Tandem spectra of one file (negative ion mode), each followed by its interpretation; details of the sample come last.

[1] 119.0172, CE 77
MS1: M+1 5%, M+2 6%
119.017 100 "C4H7O2S- precursor" / 76.970 58 "CHO2S- loss of C3H6" / 60.975 11 "CHOS- loss of C3H6O" / 59.967 7 / 101.007 7 "C4H5OS- loss of H2O" / 43.985 6 / 86.110 6
Call: Best ion formula, uncertain: C4H7O2S-. Confidence 0.51. Observed at 2.8 min.

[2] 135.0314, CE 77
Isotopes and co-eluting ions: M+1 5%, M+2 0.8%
135.032 100 "C5H3N4O- precursor" / 92.026 49 "C4H2N3- loss of HNCO" / 65.015 10 "C3HN2- loss of C2H2N2O" / 66.010 6 / 99.926 1 / 41.014 1 / 133.016 1 / 64.007 1 / 68.026 1
Call: Composition C5H3N4O-; not identified further. Class: Imidazopyrimidines. Confidence 1.00. Observed at 2.9 min.

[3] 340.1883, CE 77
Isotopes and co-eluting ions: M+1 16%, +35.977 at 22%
116.072 100 "C5H10NO2-" / 223.109 50 "C11H15N2O3- loss of C5H11NO2" / 340.184 44 / 130.088 43 "C6H12NO2-" / 296.198 42 "C15H26N3O3- loss of CO2" / 183.115 16 "C9H15N2O2- loss of C7H11NO3" / 127.052 12 "C5H7N2O2-" / 180.104 12 "C10H14NO2- loss of C6H12N2O3" / 296.235 12 / 185.166 10 "C10H21N2O- loss of C6H5NO4" / 188.225 7 / 155.084 7 "C7H11N2O2- loss of C9H15NO3" / 134.928 6
Call: Composition C16H26N3O5-; not identified further. Confidence 0.99. Observed at 2.9 min.

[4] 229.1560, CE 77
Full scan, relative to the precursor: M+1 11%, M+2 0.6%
229.156 100 "C11H21N2O3- precursor" / 185.166 57 "C10H21N2O- loss of CO2" / 116.072 30 "C5H10NO2- loss of C6H11NO" / 130.088 19 "C6H12NO2- loss of C5H9NO" / 82.067 5 "C5H8N- loss of C6H13NO3" / 168.139 2 "C10H18NO- loss of CH3NO2" / 185.188 2 / 115.088 2 / 183.150 1 / 113.948 1 / 55.960 1 / 114.093 1 / 105.859 1
Call: Composition C11H21N2O3-; not identified further. Confidence 1.00. Observed at 2.8 min.

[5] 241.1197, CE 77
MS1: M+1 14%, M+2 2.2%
197.130 100 "C10H17N2O2- loss of CO2" / 241.119 51 "C11H17N2O4- precursor" / 82.030 30 "C4H4NO- loss of C7H13NO3" / 112.041 15 "C5H6NO2- loss of C6H11NO2" / 141.104 14 "C7H13N2O- loss of C4H4O3" / 57.045 7 "C2H5N2- loss of C9H12O4"
Call: Ion C11H17N2O4-, likely [M-H]- of C11H18N2O4; structure open. Class: Carboxylic acids and derivatives. Confidence 0.98. Observed at 2.8 min.
Structure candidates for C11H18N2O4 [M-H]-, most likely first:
41% Pyroglutamylleucine, CC(C)CC(NC(=O)C1CCC(=O)N1)C(=O)O
28% PyroglutamylIsoleucine, CCC(C)C(NC(=O)C1CCC(=O)N1)C(=O)O
5% 2-[(5-oxopyrrolidine-2-carbonyl)amino]hexanoic acid, CCCCC(NC(=O)C1CCC(=O)N1)C(=O)O
26% other

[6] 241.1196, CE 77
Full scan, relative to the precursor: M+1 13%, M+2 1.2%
197.130 100 "C10H17N2O2- loss of CO2" / 241.119 56 "C11H17N2O4- precursor" / 82.030 29 "C4H4NO- loss of C7H13NO3" / 141.103 24 "C7H13N2O- loss of C4H4O3" / 75.025 11 / 58.014 10 / 112.041 8 "C5H6NO2- loss of C6H11NO2"
Call: Ion C11H17N2O4-, likely [M-H]- of C11H18N2O4; structure open. Confidence 0.97. Observed at 2.9 min.
Structure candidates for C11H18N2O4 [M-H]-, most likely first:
41% Pyroglutamylleucine, CC(C)CC(NC(=O)C1CCC(=O)N1)C(=O)O
28% PyroglutamylIsoleucine, CCC(C)C(NC(=O)C1CCC(=O)N1)C(=O)O
5% 2-[(5-oxopyrrolidine-2-carbonyl)amino]hexanoic acid, CCCCC(NC(=O)C1CCC(=O)N1)C(=O)O
26% other

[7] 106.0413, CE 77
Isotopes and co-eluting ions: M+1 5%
41.015 100 / 106.041 41 "C5H4N3- precursor" / 65.015 14 "C3HN2- loss of C2H3N" / 64.019 6 "C4H2N- loss of CH2N2" / 64.007 4
Call: Ion C5H4N3-, likely [M-H]- of C5H5N3; structure open. Confidence 0.90. Observed at 2.8 min.
Structure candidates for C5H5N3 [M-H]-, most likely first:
11% 5-ethynyl-1H-imidazol-2-amine, C#Cc1cnc(N)[nH]1
4% CC(CC#N)=NC#N (in silico)
85% other

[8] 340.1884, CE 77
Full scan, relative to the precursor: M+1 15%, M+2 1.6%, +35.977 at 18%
116.072 100 "C5H10NO2-" / 223.109 36 "C11H15N2O3- loss of C5H11NO2" / 340.187 35 "C16H26N3O5- precursor" / 130.088 30 "C6H12NO2-" / 296.198 25 "C15H26N3O3- loss of CO2" / 185.166 15 "C10H21N2O- loss of C6H5NO4" / 180.103 13 "C10H14NO2- loss of C6H12N2O3" / 127.051 11 "C5H7N2O2-" / 183.114 10 "C9H15N2O2- loss of C7H11NO3" / 179.119 8 "C10H15N2O- loss of C6H11NO4" / 239.128 7 / 197.130 6 "C10H17N2O2- loss of C6H9NO3" / 155.083 6 "C7H11N2O2- loss of C9H15NO3" / 82.030 6 "C4H4NO-" / 195.151 5 "C11H19N2O- loss of C5H7NO4" / 109.041 5 "C5H5N2O-" / 209.093 5 "C10H13N2O3- loss of C6H13NO2" / 112.040 5 "C5H6NO2-" / 296.237 3 / 166.088 3 / 195.114 3 / 169.098 2 / 136.115 2 / 165.105 2 / 126.092 2 / 229.157 2 / 154.076 2 / 211.144 2
Call: Composition C16H26N3O5-; not identified further. Confidence 0.99. Observed at 2.8 min.

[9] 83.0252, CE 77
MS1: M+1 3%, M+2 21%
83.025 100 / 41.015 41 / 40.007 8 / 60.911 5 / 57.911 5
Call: Composition C3H3N2O-; not identified further. Confidence 1.00. Observed at 2.9 min.
Structure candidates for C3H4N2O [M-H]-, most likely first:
28% 1,3-Dihydroimidazol-2-one, O=c1[nH]cc[nH]1
5% 4H-1,3-oxazol-5-imine, N=C1CN=CO1
4% Cyanoacetamide, N#CCC(N)=O
63% other

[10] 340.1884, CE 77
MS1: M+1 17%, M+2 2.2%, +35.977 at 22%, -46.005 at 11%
116.072 100 "C5H10NO2-" / 223.109 41 "C11H15N2O3- loss of C5H11NO2" / 340.188 41 "C16H26N3O5- precursor" / 296.198 33 "C15H26N3O3- loss of CO2" / 130.088 23 "C6H12NO2-" / 180.103 17 "C10H14NO2- loss of C6H12N2O3" / 183.114 12 "C9H15N2O2- loss of C7H11NO3" / 127.052 12 "C5H7N2O2-" / 82.030 9 "C4H4NO-" / 239.129 8 "C13H19O4- loss of C3H7N3O" / 197.130 8 "C10H17N2O2- loss of C6H9NO3" / 185.167 6 / 136.114 6 "C9H14N-" / 155.083 6 "C7H11N2O2- loss of C9H15NO3" / 209.093 5 "C10H13N2O3- loss of C6H13NO2" / 109.041 5 "C5H5N2O-" / 296.236 4 / 195.115 4 "C10H15N2O2- loss of C6H11NO3" / 118.863 4 / 179.118 4 / 101.066 3 / 127.088 3 / 112.041 3 / 203.168 3
Call: Composition C16H26N3O5-; not identified further. Confidence 0.99. Observed at 2.8 min.

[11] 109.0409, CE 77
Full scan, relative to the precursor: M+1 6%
67.030 100 "C3H3N2- loss of C2H2O" / 109.041 36 "C5H5N2O- precursor" / 82.030 24 "C4H4NO- loss of HCN" / 58.030 13
Call: Ion C5H5N2O-, likely [M-H]- of C5H6N2O; structure open. Confidence 0.99. Observed at 2.8 min.
Structure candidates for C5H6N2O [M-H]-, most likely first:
36% N-[(Z)-2-cyanoethenyl]acetamide, CC(=O)NC=CC#N
12% N-(1-cyanoethenyl)acetamide, C=C(C#N)NC(C)=O
4% 1-Acetylimidazole, CC(=O)n1ccnc1
48% other

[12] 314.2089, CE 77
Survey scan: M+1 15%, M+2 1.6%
116.072 100 "C5H10NO2- loss of C10H18N2O2" / 314.207 43 "C15H28N3O4- precursor" / 171.151 29 "C9H19N2O- loss of C6H9NO3" / 270.219 26 "C14H28N3O2- loss of CO2" / 61.989 22 / 197.131 15 "C10H17N2O2- loss of C5H11NO2" / 115.088 12 "C5H11N2O- loss of C10H17NO3" / 169.135 6 "C9H17N2O- loss of C6H11NO3" / 229.156 6 "C11H21N2O3- loss of C4H7NO" / 86.880 5 / 75.994 5 / 110.038 5
Call: Composition C15H28N3O4-; not identified further. Confidence 1.00. Observed at 2.9 min.

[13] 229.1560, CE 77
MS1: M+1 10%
229.156 100 "C11H21N2O3- precursor" / 185.166 54 "C10H21N2O- loss of CO2" / 116.072 22 "C5H10NO2- loss of C6H11NO" / 130.088 15 "C6H12NO2- loss of C5H9NO" / 115.088 4 "C5H11N2O- loss of C6H10O2" / 82.066 3 "C5H8N- loss of C6H13NO3" / 68.051 2 / 57.955 1 / 87.885 1 / 210.140 1
Call: Ion C11H21N2O3-, likely [M-H]- of C11H22N2O3; structure open. Confidence 1.00. Observed at 2.8 min.
Structure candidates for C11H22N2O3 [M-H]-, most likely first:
24% Valylleucine, CC(C)CC(NC(=O)C(N)C(C)C)C(=O)O
15% ValylIsoleucine, CCC(C)C(NC(=O)C(N)C(C)C)C(=O)O
3% Leucylvaline, CC(C)CC(N)C(=O)NC(C(=O)O)C(C)C
58% other

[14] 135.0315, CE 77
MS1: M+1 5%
135.032 100 "C5H3N4O- precursor" / 92.026 47 "C4H2N3- loss of HNCO" / 65.015 10 "C3HN2- loss of C2H2N2O" / 66.010 5 / 64.007 1 / 41.015 1 / 133.015 1 / 68.026 1 / 107.036 1
Call: Composition C5H3N4O-; not identified further. Confidence 1.00. Observed at 2.8 min.

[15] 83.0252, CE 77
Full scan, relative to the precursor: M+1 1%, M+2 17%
83.025 100 "C3H3N2O- precursor" / 41.015 45 / 41.999 9 "CNO- loss of C2H3N" / 68.002 6 "C2N2O-•"
Call: Ion C3H3N2O-, likely [M-H]- of C3H4N2O; structure open. Confidence 0.99. Observed at 2.8 min.
Structure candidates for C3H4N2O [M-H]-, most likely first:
30% N-cyanoacetamide, CC(=O)NC#N
70% other

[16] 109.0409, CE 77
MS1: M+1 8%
67.030 100 "C3H3N2- loss of C2H2O" / 109.041 74 "C5H5N2O- precursor" / 82.030 23 "C4H4NO- loss of HCN" / 65.015 23 "C3HN2- loss of C2H4O" / 40.019 19 "C2H2N- loss of C3H3NO"
Call: Ion C5H5N2O-, likely [M-H]- of C5H6N2O; structure open. Confidence 0.96. Observed at 2.8 min.
Structure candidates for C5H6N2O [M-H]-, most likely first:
25% N-[(Z)-2-cyanoethenyl]acetamide, CC(=O)NC=CC#N
8% N-(1-cyanoethenyl)acetamide, C=C(C#N)NC(C)=O
67% other

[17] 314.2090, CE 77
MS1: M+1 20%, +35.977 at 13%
116.072 100 "C5H10NO2- loss of C10H18N2O2" / 314.209 31 "C15H28N3O4- precursor" / 270.220 31 "C14H28N3O2- loss of CO2" / 171.151 27 "C9H19N2O- loss of C6H9NO3" / 61.989 26 / 115.089 14 / 229.158 12 "C14H19N3-•" / 197.130 11 "C10H17N2O2- loss of C5H11NO2" / 242.302 9 / 222.258 8
Call: Composition C15H28N3O4-; not identified further. Class: Polypeptides. Confidence 1.00. Observed at 2.8 min.

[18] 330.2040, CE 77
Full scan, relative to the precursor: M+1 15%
130.088 100 "C6H12NO2-" / 199.183 65 "C11H23N2O- loss of C4H5NO4" / 55.973 54 / 242.188 50 "C12H24N3O2- loss of C3H4O3"
Call: Composition C15H28N3O5-; not identified further. Confidence 0.94. Observed at 2.8 min.
Structure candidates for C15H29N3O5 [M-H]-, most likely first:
27% Ser-Leu-Leu, CC(C)CC(NC(=O)C(CC(C)C)NC(=O)C(N)CO)C(=O)O
13% Thr-Val-Leu, CC(C)CC(NC(=O)C(NC(=O)C(N)C(C)O)C(C)C)C(=O)O
9% Ser-Ile-Ile, CCC(C)C(NC(=O)C(NC(=O)C(N)CO)C(C)CC)C(=O)O
8% Ile-Ser-Ile, CCC(C)C(N)C(=O)NC(CO)C(=O)NC(C(=O)O)C(C)CC
6% Ser-Leu-Ile, CCC(C)C(NC(=O)C(CC(C)C)NC(=O)C(N)CO)C(=O)O
37% other

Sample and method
Sample origin: Escherichia coli
MS platform: Thermo Orbitrap Exploris 240
Sample metadata: strain: clinical isolate; time: 4 h; material: bacterial cell pellet; dose: 4x MIC
Dataset: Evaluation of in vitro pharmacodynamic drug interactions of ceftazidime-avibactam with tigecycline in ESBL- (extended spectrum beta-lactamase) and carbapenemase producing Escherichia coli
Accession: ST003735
